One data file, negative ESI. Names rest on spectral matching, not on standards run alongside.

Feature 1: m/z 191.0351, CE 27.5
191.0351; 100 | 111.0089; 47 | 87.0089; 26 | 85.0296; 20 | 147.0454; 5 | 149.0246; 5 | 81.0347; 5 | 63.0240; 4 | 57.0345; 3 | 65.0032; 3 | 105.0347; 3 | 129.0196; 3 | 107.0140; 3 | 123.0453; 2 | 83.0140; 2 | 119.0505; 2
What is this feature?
C10H7O4-; most likely C10H8O4 as [M-H]-. No structure assigned. Confidence 0.99.
Structure candidates for C10H8O4 [M-H]-, most likely first: Noreugenin, Cc1cc(=O)c2c(O)cc(O)cc2o1: 0.13 | 5,7-dihydroxy-4-methylcoumarin, Cc1cc(=O)oc2cc(O)cc(O)c12: 0.08 | 1H-2-benzopyran-1-one, 6,8-dihydroxy-3-methyl-, Cc1cc2cc(O)cc(O)c2c(=O)o1: 0.04 | 5,7-dihydroxy-4-methylisochromen-1-one, Cc1coc(=O)c2cc(O)cc(O)c12: 0.04 | 5,7-Dihydroxy-3-methylchromone, Cc1coc2cc(O)cc(O)c2c1=O: 0.03 | other: 0.68
Peaks: 191.0351 C10H7O4- (precursor) | 149.0246 C8H5O3- | 147.0454 C9H7O2- | 119.0505 C8H7O- | 111.0089 C5H3O3- | 105.0347 C7H5O- | 87.0089 C3H3O3- | 83.0140 C4H3O2- | 65.0032 C4HO- | 63.0240 C5H3-

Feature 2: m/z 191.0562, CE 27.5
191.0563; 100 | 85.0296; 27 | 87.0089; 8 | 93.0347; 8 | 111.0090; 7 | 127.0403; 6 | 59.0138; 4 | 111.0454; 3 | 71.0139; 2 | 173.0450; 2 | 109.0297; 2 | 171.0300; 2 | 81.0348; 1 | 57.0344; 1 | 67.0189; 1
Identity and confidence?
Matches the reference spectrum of Quinic acid. Formula C7H12O6, ion [M-H]-, structure O=C(O)C1(O)CC(O)C(O)C(O)C1. A positional isomer or stereoisomer could give the same spectrum. Compound class: Organic oxygen compounds > Organooxygen compounds.
Peaks: 191.0563 C7H11O6- (precursor) | 173.0450 C7H9O5- | 127.0403 C6H7O3- | 111.0454 C6H7O2- | 109.0297 C6H5O2- | 93.0347 C6H5O- | 87.0089 C3H3O3- | 85.0296 C4H5O2- | 81.0348 C5H5O- | 71.0139 C3H3O2- | 67.0189 C4H3O- | 59.0138 C2H3O2- acetate or sugar cross-ring ion

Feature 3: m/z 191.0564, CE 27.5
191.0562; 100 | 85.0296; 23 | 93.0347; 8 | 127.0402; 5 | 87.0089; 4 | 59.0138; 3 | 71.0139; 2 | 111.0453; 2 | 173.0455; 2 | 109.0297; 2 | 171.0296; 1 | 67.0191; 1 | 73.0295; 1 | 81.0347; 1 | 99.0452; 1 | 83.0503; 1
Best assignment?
Neutral formula C7H12O6 ([M-H]-); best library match Quinic acid, SMILES C1(O)CC(O)(C(=O)O)CC(O)C1O. Compound class: Organooxygen compounds. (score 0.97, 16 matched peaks).
Peaks: 191.0562 C7H11O6- (precursor) | 173.0455 C7H9O5- | 127.0402 C6H7O3- | 111.0453 C6H7O2- | 109.0297 C6H5O2- | 99.0452 C5H7O2- | 93.0347 C6H5O- | 87.0089 C3H3O3- | 85.0296 C4H5O2- | 83.0503 C5H7O- | 81.0347 C5H5O- | 73.0295 C3H5O2- | 71.0139 C3H3O2- | 67.0191 C4H3O- | 59.0138 C2H3O2- acetate or sugar cross-ring ion

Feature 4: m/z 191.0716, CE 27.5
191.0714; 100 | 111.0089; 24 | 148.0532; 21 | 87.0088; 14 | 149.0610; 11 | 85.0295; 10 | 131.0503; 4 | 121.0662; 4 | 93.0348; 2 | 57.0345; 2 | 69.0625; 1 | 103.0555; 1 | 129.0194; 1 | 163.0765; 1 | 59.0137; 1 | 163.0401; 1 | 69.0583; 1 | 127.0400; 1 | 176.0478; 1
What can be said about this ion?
Ion formula C11H11O3-; adduct and structure open. Confidence 0.99.
Peaks: 191.0714 C11H11O3- (precursor) | 163.0765 C10H11O2- | 163.0401 C9H7O3- | 149.0610 C9H9O2- | 148.0532 C9H8O2-• | 131.0503 C9H7O- | 127.0400 C6H7O3- | 121.0662 C8H9O- | 111.0089 C5H3O3- | 103.0555 C8H7- | 93.0348 C6H5O- | 87.0088 C3H3O3- | 85.0295 C4H5O2- | 59.0137 C2H3O2- | 57.0345 C3H5O-

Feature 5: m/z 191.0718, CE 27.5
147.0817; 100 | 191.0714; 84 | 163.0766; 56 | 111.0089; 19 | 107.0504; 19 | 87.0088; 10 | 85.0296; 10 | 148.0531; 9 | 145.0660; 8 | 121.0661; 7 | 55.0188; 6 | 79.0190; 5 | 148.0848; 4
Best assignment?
Ion formula C11H11O3-; adduct and structure open. Confidence 1.00.
Peaks: 191.0714 C11H11O3- (precursor) | 163.0766 C10H11O2- | 147.0817 C10H11O- | 145.0660 C10H9O- | 121.0661 C8H9O- | 111.0089 C5H3O3- | 107.0504 C7H7O- | 87.0088 C3H3O3- | 85.0296 C4H5O2- | 79.0190 C5H3O- | 55.0188 C3H3O-

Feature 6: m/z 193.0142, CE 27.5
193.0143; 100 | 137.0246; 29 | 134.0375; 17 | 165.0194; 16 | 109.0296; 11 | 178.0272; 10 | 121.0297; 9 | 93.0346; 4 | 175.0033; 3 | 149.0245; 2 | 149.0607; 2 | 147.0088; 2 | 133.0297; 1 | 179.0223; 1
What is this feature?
Ion formula C9H5O5-; adduct and structure open. Confidence 1.00.
Peaks: 193.0143 C9H5O5- (precursor) | 165.0194 C8H5O4- | 149.0245 C8H5O3- | 137.0246 C7H5O3- | 121.0297 C7H5O2- | 109.0296 C6H5O2- | 93.0346 C6H5O-

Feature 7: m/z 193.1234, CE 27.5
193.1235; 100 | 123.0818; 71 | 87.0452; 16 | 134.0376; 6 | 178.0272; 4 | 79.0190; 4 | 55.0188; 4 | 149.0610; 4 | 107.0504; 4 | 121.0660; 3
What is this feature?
Ion formula C12H17O2-; adduct and structure open. Confidence 1.00.
Peaks: 193.1235 C12H17O2- (precursor) | 149.0610 C9H9O2- | 123.0818 C8H11O- | 121.0660 C8H9O- | 107.0504 C7H7O- | 87.0452 C4H7O2- | 79.0190 C5H3O- | 55.0188 C3H3O-

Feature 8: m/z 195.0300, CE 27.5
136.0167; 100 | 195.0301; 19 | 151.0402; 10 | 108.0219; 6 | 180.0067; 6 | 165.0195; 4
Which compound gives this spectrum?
C9H7O5-; most likely C9H8O5 as [M-H]-. No structure assigned. Confidence 0.98.
Structure candidates for C9H8O5 [M-H]-, most likely first: 5-Carboxyvanillin, COc1cc(C=O)cc(C(=O)O)c1O: 0.13 | 2-formyl-5-hydroxy-4-methoxybenzoic acid, COc1cc(C=O)c(C(=O)O)cc1O: 0.04 | other: 0.83
Peaks: 195.0301 C9H7O5- (precursor) | 165.0195 C8H5O4- | 151.0402 C8H7O3- | 136.0167 C7H4O3-•

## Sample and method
Organism listed for the study: Callistemon rigidus
Mass spectrometer: Q Exactive
Dataset: Reference metabolome of Callistemon rigidus, several tissues, redundant spectra removed
